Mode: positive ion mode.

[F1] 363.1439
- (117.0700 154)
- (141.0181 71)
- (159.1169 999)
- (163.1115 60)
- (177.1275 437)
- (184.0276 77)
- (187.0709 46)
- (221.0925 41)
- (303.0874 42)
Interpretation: Main product ions: 303.0874 C16H15O6+, 177.1275 C12H17O+, 163.1115 C11H15O+, 159.1169 C12H15+, 141.0181 C6H5O4+, 117.0700 C9H9+. The ion is C19H23O7+. Confidence 0.99. Energy setting: 30.

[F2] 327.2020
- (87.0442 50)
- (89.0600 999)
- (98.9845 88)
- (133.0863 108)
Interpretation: Peaks explained: 133.0863 C6H13O3+, 89.0600 C4H9O2+, 87.0442 C4H7O2+. [M+H]+ of C14H30O8: heptaethylene glycol, OCCOCCOCCOCCOCCOCCOCCO. Likely class: Organooxygen compounds. Confidence 0.97. Energy setting: 40.
Ranked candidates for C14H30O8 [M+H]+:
heptaethylene glycol, OCCOCCOCCOCCOCCOCCOCCO (0.97)
something else (0.03)

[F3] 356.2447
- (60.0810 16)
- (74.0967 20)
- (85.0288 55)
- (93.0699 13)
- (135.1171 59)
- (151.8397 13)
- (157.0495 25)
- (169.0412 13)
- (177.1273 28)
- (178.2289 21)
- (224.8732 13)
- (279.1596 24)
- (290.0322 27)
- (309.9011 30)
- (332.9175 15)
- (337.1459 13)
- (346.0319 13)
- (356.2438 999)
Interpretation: Main product ions: 279.1596 C16H23O4+, 177.1273 C12H17O+, 157.0495 C7H9O4+, 135.1171 C10H15+, 85.0288 C4H5O2+, 74.0967 C4H12N+. [M+H]+ of CAR 12:2;O, C19H33NO5 (rule-based lipid annotation). Energy setting: 20.

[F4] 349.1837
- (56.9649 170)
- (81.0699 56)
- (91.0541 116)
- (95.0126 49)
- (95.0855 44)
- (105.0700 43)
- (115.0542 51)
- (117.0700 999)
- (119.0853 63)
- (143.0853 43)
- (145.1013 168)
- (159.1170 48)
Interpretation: [M+Na]+ of C14H30O8: heptaethylene glycol, OCCOCCOCCOCCOCCOCCOCCO. Likely class: Organooxygen compounds. This ion alone may not settle the call. Confidence 0.92. Energy setting: 60.

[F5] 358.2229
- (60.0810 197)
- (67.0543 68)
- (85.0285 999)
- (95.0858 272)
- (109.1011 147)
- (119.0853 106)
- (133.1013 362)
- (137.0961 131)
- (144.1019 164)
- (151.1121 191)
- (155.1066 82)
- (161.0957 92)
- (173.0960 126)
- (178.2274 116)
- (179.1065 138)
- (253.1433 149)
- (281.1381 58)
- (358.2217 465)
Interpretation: Assigned ions: 151.1121 C10H15O+, 144.1019 C7H14NO2+, 133.1013 C10H13+, 95.0858 C7H11+, 85.0285 C4H5O2+, 60.0810 C3H10N+. Level 3: CAR 11:2;O2 | C18H31NO6 | [M+H]+. Energy setting: 30.

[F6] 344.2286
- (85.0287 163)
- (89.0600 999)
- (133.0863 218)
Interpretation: Fragments: 133.0863 C6H13O3+, 89.0600 C4H9O2+, 85.0287 C4H5O2+. [M+NH4]+ of C14H30O8: heptaethylene glycol, OCCOCCOCCOCCOCCOCCOCCO. Confidence 0.93. Energy setting: 40.
Ranked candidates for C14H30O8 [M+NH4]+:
heptaethylene glycol, OCCOCCOCCOCCOCCOCCOCCO (0.93)
something else (0.07)

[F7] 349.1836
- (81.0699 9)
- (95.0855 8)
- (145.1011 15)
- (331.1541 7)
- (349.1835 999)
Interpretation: [M+Na]+ of C14H30O8: heptaethylene glycol, OCCOCCOCCOCCOCCOCCOCCO. Likely class: Organooxygen compounds. This ion alone may not settle the call. Confidence 0.92. Energy setting: 40.

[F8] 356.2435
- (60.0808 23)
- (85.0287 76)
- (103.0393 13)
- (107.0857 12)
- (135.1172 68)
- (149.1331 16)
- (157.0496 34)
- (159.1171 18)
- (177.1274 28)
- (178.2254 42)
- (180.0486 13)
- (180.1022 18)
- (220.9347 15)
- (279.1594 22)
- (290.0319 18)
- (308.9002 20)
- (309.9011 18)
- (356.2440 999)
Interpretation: Fragment formulas: 177.1274 C12H17O+, 157.0496 C7H9O4+, 135.1172 C10H15+, 85.0287 C4H5O2+. [M+H]+ of CAR 12:2;O, C19H33NO5 (rule-based lipid annotation). Energy setting: 20.

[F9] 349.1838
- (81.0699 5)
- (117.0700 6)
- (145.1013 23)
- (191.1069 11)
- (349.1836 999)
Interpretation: [M+Na]+ of C14H30O8: heptaethylene glycol, OCCOCCOCCOCCOCCOCCOCCO. Likely class: Organooxygen compounds. This ion alone may not settle the call. Confidence 0.92. Energy setting: 30.

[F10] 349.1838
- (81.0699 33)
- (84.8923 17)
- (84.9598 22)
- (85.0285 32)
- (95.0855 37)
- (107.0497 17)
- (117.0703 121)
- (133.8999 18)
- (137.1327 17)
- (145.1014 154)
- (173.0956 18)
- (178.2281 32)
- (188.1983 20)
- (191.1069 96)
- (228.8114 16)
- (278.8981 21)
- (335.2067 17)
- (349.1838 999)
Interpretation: [M+Na]+ of C14H30O8: heptaethylene glycol, OCCOCCOCCOCCOCCOCCOCCO. This ion alone may not settle the call. Confidence 0.92. Energy setting: 40.

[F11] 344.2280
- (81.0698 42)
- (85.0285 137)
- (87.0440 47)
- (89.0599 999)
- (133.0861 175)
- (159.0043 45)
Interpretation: Fragments: 133.0861 C6H13O3+, 89.0599 C4H9O2+. [M+NH4]+ of C14H30O8: heptaethylene glycol, OCCOCCOCCOCCOCCOCCOCCO. Likely class: Organooxygen compounds. Confidence 0.93. Energy setting: 40.
Ranked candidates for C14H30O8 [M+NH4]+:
heptaethylene glycol, OCCOCCOCCOCCOCCOCCOCCO (0.93)
something else (0.07)

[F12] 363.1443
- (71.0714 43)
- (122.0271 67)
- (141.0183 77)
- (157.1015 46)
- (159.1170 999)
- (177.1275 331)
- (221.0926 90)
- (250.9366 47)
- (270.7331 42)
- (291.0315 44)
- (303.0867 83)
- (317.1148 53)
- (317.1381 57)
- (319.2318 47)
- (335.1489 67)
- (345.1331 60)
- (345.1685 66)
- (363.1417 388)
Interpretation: Assigned ions: 177.1275 C12H17O+, 159.1170 C12H15+. The ion is C19H23O7+. Confidence 0.99. Energy setting: 15.

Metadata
Study organism: Homo sapiens
Study: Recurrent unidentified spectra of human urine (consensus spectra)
